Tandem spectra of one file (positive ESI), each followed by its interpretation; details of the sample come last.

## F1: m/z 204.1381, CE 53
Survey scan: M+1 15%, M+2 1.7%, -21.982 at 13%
52.9603; 33 / 59.0121; 31 / 67.0548; 81 [C5H7+] / 91.0546; 1000 [C7H7+] / 115.0548; 38 / 128.0633; 46 / 129.0708; 38 / 145.1016; 147 [C11H13+ loss of C2H5NO]
172.0573; 38 / 173.0971; 163 [C12H13O+ loss of CH5N]
Interpretation: Ion formula C13H18NO+; adduct and structure open. Elutes at 5.0 min.

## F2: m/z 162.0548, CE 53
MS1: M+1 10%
58.0656; 383 / 58.9955; 534 / 89.0390; 436 [C7H5+ loss of C2H3NO2] / 116.0497; 839 [C8H6N+ loss of CH2O2] / 134.0607; 102 [C8H8NO+ loss of CO] / 162.0554; 1000 [precursor]
Interpretation: Ion C9H8NO2+, likely [M+H]+ of C9H7NO2; structure open. Elutes at 5.0 min.
Possible structures for C9H7NO2 [M+H]+ (probability): 2,8-Quinolinediol, O=c1ccc2cccc(O)c2[nH]1 (0.16); 2,4-Quinolinediol, Oc1cc(O)c2ccccc2n1 (0.06); 3-hydroxy-1H-quinolin-2-one, O=c1[nH]c2ccccc2cc1O (0.05); something else (0.73)

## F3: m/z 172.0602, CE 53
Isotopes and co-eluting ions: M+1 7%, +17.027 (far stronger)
56.0500; 225 [C3H6N+] / 73.0153; 54 / 84.0447; 1000 [C4H6NO+ loss of C3H4O3] / 85.0481; 165 / 111.0554; 62 / 130.0502; 321 [C5H8NO3+ loss of C2H2O] / 131.0541; 96
Interpretation: Ion formula C7H10NO4+; adduct and structure open. Elutes at 5.2 min.
Possible structures (probability): 1-acetyl-5-oxopyrrolidine-2-carboxylic acid, CC(=O)N1C(=O)CCC1C(=O)O as [M+H]+ (0.12); N-acetyl-dl-glutamic acid, CC(=O)NC(CCC(=O)O)C(=O)O as [M+H-H2O]+ (0.03); something else (0.85)

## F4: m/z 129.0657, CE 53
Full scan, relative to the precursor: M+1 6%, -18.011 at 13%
55.0296; 208 [C2H3N2+ loss of C3H6O2] / 56.0500; 228 [C3H6N+ loss of C2H3NO2] / 71.0132; 175 [C3H3O2+ loss of C2H6N2] / 83.0606; 1000 [C4H7N2+ loss of CH2O2] / 84.0443; 138 [C4H6NO+ loss of CH3NO] / 91.9516; 114 / 111.0077; 134 / 129.0661; 551 [precursor]
Interpretation: Ion formula C5H9N2O2+; adduct and structure open. Class: Carboxylic acids and derivatives. Elutes at 5.1 min.

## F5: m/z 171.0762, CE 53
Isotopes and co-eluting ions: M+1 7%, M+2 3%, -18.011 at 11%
56.0500; 201 [C3H6N+] / 84.0447; 1000 [C4H6NO+ loss of C3H5NO2] / 111.0557; 91 [C5H7N2O+ loss of C2H4O2] / 130.0504; 271 [C5H8NO3+ loss of C2H3N] / 171.0770; 44 [precursor]
Interpretation: Ion formula C7H11N2O3+; adduct and structure open. Elutes at 5.1 min.
Possible structures (probability): Aceglutamide, CC(=O)NC(CCC(N)=O)C(=O)O as [M+H-H2O]+ (0.09); CC(=O)NC(=O)C1CCC(=O)N1 as [M+H]+ (in silico) (0.08); something else (0.83)

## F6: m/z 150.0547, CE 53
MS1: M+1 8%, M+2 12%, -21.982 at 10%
53.0391; 213 [C4H5+ loss of C4H3NO2] / 65.0389; 234 [C5H5+ loss of C3H3NO2] / 67.0546; 508 [C5H7+ loss of C3HNO2] / 77.0693; 124 / 94.0653; 809 [C6H8N+ loss of C2O2] / 106.0660; 147 [C7H8N+ loss of CO2] / 122.0607; 248 [C7H8NO+ loss of CO] / 150.0556; 1000 [precursor]
Interpretation: Ion formula C8H8NO2+; adduct and structure open. Class: Pyridines and derivatives. Elutes at 5.2 min.

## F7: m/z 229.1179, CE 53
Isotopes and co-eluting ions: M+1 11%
55.0547; 189 [C4H7+] / 56.0499; 59 [C3H6N+] / 65.0389; 124 [C5H5+] / 67.0420; 93 / 67.0546; 71 [C5H7+] / 70.0657; 54 [C4H8N+] / 71.9727; 39 / 74.0240; 118 [C2H4NO2+]
80.0499; 140 [C5H6N+] / 82.0654; 1000 [C5H8N+] / 124.0767; 107 [C7H10NO+] / 128.0712; 115 [C6H10NO2+] / 141.1028; 111 [C7H13N2O+ loss of C3H4O3] / 169.0978; 57 [C8H13N2O2+ loss of C2H4O2] / 170.0815; 51 [C8H12NO3+ loss of C2H5NO] / 176.8040; 43
187.1084; 97 [C8H15N2O3+ loss of C2H2O] / 229.1206; 56 [precursor]
Interpretation: Ion formula C10H17N2O4+; adduct and structure open. Class: Carboxylic acids and derivatives. Elutes at 5.1 min.

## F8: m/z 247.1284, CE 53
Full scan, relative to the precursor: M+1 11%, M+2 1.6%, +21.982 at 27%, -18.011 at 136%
55.0547; 285 [C4H7+] / 56.0498; 172 [C3H6N+] / 80.0498; 121 [C5H6N+] / 82.0654; 1000 [C5H8N+] / 91.9483; 116 / 91.9531; 174 / 141.1028; 155 [C7H13N2O+] / 187.1091; 120 [C8H15N2O3+ loss of C2H4O2]
241.7671; 121
Interpretation: Ion C10H19N2O5+, likely [M+H]+ of C10H18N2O5; structure open. Elutes at 5.1 min.

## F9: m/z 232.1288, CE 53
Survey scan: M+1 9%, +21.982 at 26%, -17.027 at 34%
54.9089; 183 / 56.0499; 329 [C3H6N+] / 67.0548; 188 [C5H7+] / 82.0651; 313 [C5H8N+] / 84.0811; 1000 [C5H10N+] / 102.8486; 182 / 127.0873; 307 [C6H11N2O+] / 128.0708; 246 [C6H10NO2+]
184.0009; 217 / 215.1041; 306 [C9H15N2O4+ loss of NH3]
Interpretation: Ion C9H18N3O4+, likely [M+H]+ of C9H17N3O4; structure open. Class: Carboxylic acids and derivatives. Elutes at 5.4 min.
Possible structures (probability): N-acetylhomocitrulline, CC(=O)NC(CCCCNC(N)=O)C(=O)O as [M+H]+ (0.35); N6-[(2-Propynyloxy)carbonyl]-lysine, C#COC(=O)NCCCCC(N)C(=O)O as [M+NH4]+ (0.03); something else (0.62)

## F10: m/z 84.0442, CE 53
56.0500; 326 [C3H6N+ loss of CO] / 76.9077; 34 / 84.0447; 1000 [precursor]
Interpretation: Ion formula C4H6NO+; adduct and structure open. May be an in-source fragment. Elutes at 5.2 min.

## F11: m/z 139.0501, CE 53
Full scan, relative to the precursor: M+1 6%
66.0343; 381 [C4H4N+ loss of C2H3NO2] / 93.0451; 1000 [C5H5N2+ loss of CH2O2] / 95.0606; 169 [C5H7N2+ loss of CO2] / 121.0401; 866 [C6H5N2O+ loss of H2O] / 139.0507; 698 [precursor]
Interpretation: Ion C6H7N2O2+, likely [M+H]+ of C6H6N2O2; structure open. Elutes at 5.0 min.
Possible structures for C6H6N2O2 [M+H]+ (probability): Urocanic acid, O=C(O)C=Cc1cnc[nH]1 (0.28); 2-aminonicotinic acid, Nc1ncccc1C(=O)O (0.09); something else (0.63)

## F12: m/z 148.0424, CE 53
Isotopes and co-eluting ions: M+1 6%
58.9955; 1000 [C2H3S+ loss of C3H7NO2] / 64.9277; 198 / 70.9129; 119 / 85.0110; 286 [C4H5S+ loss of CH5NO2] / 86.9902; 169 [C3H3OS+ loss of C2H7NO] / 91.9513; 179 / 123.9643; 145 / 134.9522; 113
Interpretation: Ion formula C5H10NO2S+; adduct and structure open. Class: Carboxylic acids and derivatives. Elutes at 5.3 min.

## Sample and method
Source: Rattus norvegicus
Mass spectrometer: Thermo Q Exactive Orbitrap
Sample metadata: health: control (group housed); treatment: vehicle (saline); time: 3 weeks treatment; material: serum; chromatography: HILIC; SeQuant ZIC-HILIC (150 x 2.1mm,5um)
Title: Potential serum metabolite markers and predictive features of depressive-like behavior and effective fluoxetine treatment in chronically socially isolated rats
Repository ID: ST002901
